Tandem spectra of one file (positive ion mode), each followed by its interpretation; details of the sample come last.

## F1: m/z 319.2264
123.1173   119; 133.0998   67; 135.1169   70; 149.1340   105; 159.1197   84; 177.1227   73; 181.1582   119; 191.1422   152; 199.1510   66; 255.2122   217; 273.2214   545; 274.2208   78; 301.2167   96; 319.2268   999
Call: Ion formula C20H31O3+; adduct and structure open. Retention 5.3 min.
Chance of each structure for C20H30O3 [M+H]+: Steviol, C=C1CC23CCC4C(C)(C(=O)O)CCCC4(C)C2CCC1(O)C3, p=34%; none of these, p=66%
Peak formulas, by exact mass: 123.1173: C9H15+; 135.1169: C10H15+; 181.1582: C12H21O+; 191.1422: C13H19O+; 273.2214: C19H29O+ (CH2O2 lost); 301.2167: C20H29O2+ (H2O lost); 319.2268: precursor

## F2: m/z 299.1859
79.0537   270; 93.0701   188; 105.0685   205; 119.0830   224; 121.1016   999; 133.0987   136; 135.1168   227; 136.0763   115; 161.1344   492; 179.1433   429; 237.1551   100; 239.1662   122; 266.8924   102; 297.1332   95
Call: Ion formula C16H27O5+; adduct and structure open. Retention 4.6 min.
Chance of each structure for C16H26O5 [M+H]+: COC1OC(OC(C)=O)C23OCCC2C(C)CCC3C1C, p=9%; CC(=O)OCCCC(=O)C1(C)CC(OC(C)=O)CC1(C)C, p=9%; CC1(C)C2CC(C=O)C(CCOCCOCC(=O)O)C1C2, p=4%; none of these, p=78%
Peak formulas, by exact mass: 79.0537: C6H7+; 93.0701: C7H9+; 121.1016: C9H13+; 135.1168: C10H15+; 179.1433: C12H19O+

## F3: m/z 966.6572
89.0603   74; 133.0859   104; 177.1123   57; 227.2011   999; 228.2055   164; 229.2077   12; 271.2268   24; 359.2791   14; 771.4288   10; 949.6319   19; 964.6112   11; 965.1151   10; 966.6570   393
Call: Likely formula C46H92O19 ([M+NH4]+, ion C46H96NO19+). Retention 6.2 min.
Chance of each structure for C46H92O19 [M+NH4]+: CCCCCCCCCCCC(=O)OCCOCCOCCOCCOCCOCCOCCOCCOCCOCCOCCOCCOCCOCCOCCOCCOCCO (in silico), p=19%; none of these, p=81%
Peak formulas, by exact mass: 89.0603: C4H9O2+; 227.2011: C14H27O2+; 966.6570: precursor

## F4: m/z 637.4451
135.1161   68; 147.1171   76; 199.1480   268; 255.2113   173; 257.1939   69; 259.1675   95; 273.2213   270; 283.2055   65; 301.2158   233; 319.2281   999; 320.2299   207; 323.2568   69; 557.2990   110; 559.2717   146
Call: Ion formula C40H61O6+; adduct and structure open. Retention 5.3 min.
Peak formulas, by exact mass: 135.1161: C10H15+; 147.1171: C11H15+; 199.1480: C15H19+; 255.2113: C19H27+; 259.1675: C17H23O2+; 273.2213: C19H29O+; 283.2055: C20H27O+; 301.2158: C20H29O2+; 319.2281: C20H31O3+; 323.2568: C20H35O3+

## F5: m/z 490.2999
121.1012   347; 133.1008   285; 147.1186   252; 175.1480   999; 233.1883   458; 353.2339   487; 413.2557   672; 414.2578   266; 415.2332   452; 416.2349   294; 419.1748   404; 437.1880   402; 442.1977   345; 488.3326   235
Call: Ion formula C24H44NO9+; adduct and structure open. Retention 5.4 min.
Peak formulas, by exact mass: 121.1012: C9H13+; 175.1480: C13H19+; 233.1883: C16H25O+; 353.2339: C23H31NO2+•; 415.2332: C21H35O8+ (C3H9NO lost)

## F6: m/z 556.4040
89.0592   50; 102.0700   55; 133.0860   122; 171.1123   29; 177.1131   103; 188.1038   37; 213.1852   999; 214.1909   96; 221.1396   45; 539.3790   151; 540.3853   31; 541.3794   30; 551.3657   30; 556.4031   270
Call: Likely formula C27H54O10 ([M+NH4]+, ion C27H58NO10+). Retention 5.9 min.
Chance of each structure for C27H54O10 [M+NH4]+: CCCCCCCCCCC(=O)OCCOCCOCCOCCOCCOCCOCCOCCO (in silico), p=18%; none of these, p=82%
Peak formulas, by exact mass: 89.0592: C4H9O2+; 213.1852: C13H25O2+; 539.3790: C27H55O10+ (NH3 lost); 556.4031: precursor

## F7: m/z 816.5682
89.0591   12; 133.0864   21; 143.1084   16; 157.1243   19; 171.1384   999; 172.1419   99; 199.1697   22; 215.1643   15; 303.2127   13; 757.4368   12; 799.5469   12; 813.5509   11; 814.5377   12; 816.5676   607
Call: Likely formula C40H78O15 ([M+NH4]+, ion C40H82NO15+). Retention 7.0 min.
Chance of each structure for C40H78O15 [M+NH4]+: CCCCCCCC(=O)OCCOCCOCCOCCOCCOCCOCCOCCOCCOCCOCCOCCOC(=O)CCCCCCC, p=43%; CCCCCCCCCC(=O)OCCOCCOCCOCCOCCOCCOCCOCCOCCOCCOCCOCCOC(=O)CCCCC, p=12%; CCCCC(CC)C(=O)OCCOCCOCCOCCOCCOCCOCCOCCOCCOCCOCCOCCOC(=O)C(CC)CCCC, p=11%; CCCCCCCC(=O)OCCOCCOCCOCCOCCOCCOCCOCCOCCOCCOCCOCCOC(=O)C(CC)CCCC, p=9%; none of these, p=25%
Peak formulas, by exact mass: 171.1384: C10H19O2+; 816.5676: precursor

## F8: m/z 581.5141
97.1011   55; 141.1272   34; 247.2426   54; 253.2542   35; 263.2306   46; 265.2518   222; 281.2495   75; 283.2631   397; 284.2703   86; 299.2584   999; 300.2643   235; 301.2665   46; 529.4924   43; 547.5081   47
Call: Ion formula probably C36H69O5+. Retention 9.5 min.
Peak formulas, by exact mass: 97.1011: C7H13+; 247.2426: C18H31+; 265.2518: C18H33O+; 283.2631: C18H35O2+; 299.2584: C18H35O3+

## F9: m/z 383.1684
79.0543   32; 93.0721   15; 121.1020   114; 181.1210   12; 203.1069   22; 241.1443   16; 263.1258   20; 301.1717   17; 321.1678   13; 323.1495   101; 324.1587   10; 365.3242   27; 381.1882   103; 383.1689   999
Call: Likely formula C17H28O8 ([M+Na]+, ion C17H28NaO8+). Retention 4.6 min.
Chance of each structure for C17H28O8 [M+Na]+: 4,6,8-triacetyloxynonan-2-yl acetate, CC(=O)OC(C)CC(CC(CC(C)OC(C)=O)OC(C)=O)OC(C)=O, p=30%; [5-acetyloxy-3,3-bis(2-acetyloxyethyl)pentyl] acetate, CC(=O)OCCC(CCOC(C)=O)(CCOC(C)=O)CCOC(C)=O, p=20%; [(2R,3R,4R,5S)-3,4,5-triacetyloxynonan-2-yl] acetate, CCCCC(OC(C)=O)C(OC(C)=O)C(OC(C)=O)C(C)OC(C)=O, p=7%; [(2S,3S,4R)-2,3,4-triacetyloxynonyl] acetate, CCCCCC(OC(C)=O)C(OC(C)=O)C(COC(C)=O)OC(C)=O, p=4%; none of these, p=39%
Peak formulas, by exact mass: 79.0543: C6H7+; 121.1020: C9H13+; 181.1210: C11H17O2+; 203.1069: C13H15O2+; 241.1443: C13H21O4+; 321.1678: C16H26NaO5+ (CH2O3 lost); 323.1495: C17H23O6+ (H5NaO2 lost); 383.1689: precursor

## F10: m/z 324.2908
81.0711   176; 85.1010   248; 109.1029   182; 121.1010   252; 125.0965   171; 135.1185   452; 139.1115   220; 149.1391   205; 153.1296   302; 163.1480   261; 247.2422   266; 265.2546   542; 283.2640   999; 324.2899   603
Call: Ion formula C20H38NO2+; adduct and structure open. Retention 6.5 min.
Peak formulas, by exact mass: 85.1010: C6H13+; 121.1010: C9H13+; 125.0965: C8H13O+; 139.1115: C9H15O+; 163.1480: C12H19+; 247.2422: C18H31+ (C2H7NO2 lost); 283.2640: C18H35O2+ (C2H3N lost); 324.2899: precursor

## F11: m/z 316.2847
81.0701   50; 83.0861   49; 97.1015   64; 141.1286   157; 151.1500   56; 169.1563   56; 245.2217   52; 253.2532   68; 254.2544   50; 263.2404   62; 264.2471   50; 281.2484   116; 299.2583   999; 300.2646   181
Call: Likely formula C18H34O3 ([M+NH4]+, ion C18H38NO3+). Retention 6.6 min.
Chance of each structure for C18H34O3 [M+NH4]+: 10-Oxooctadecanoic acid, CCCCCCCCC(=O)CCCCCCCCC(=O)O, p=28%; FA 18:1+1O, CCCCCCCCC1OC1CCCCCCCC(=O)O, p=5%; none of these, p=67%
Peak formulas, by exact mass: 81.0701: C6H9+; 83.0861: C6H11+; 97.1015: C7H13+; 253.2532: C17H33O+ (CH5NO2 lost); 281.2484: C18H33O2+ (H2O + NH3 lost); 299.2583: C18H35O3+ (NH3 lost)

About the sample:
Organism or sample type: Homo sapiens
MS platform: maXis
Study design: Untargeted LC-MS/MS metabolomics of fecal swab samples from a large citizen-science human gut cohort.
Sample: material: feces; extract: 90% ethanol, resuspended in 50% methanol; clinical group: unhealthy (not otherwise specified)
Project: AmericanGut3K dataset
Keywords: Fecal
Repository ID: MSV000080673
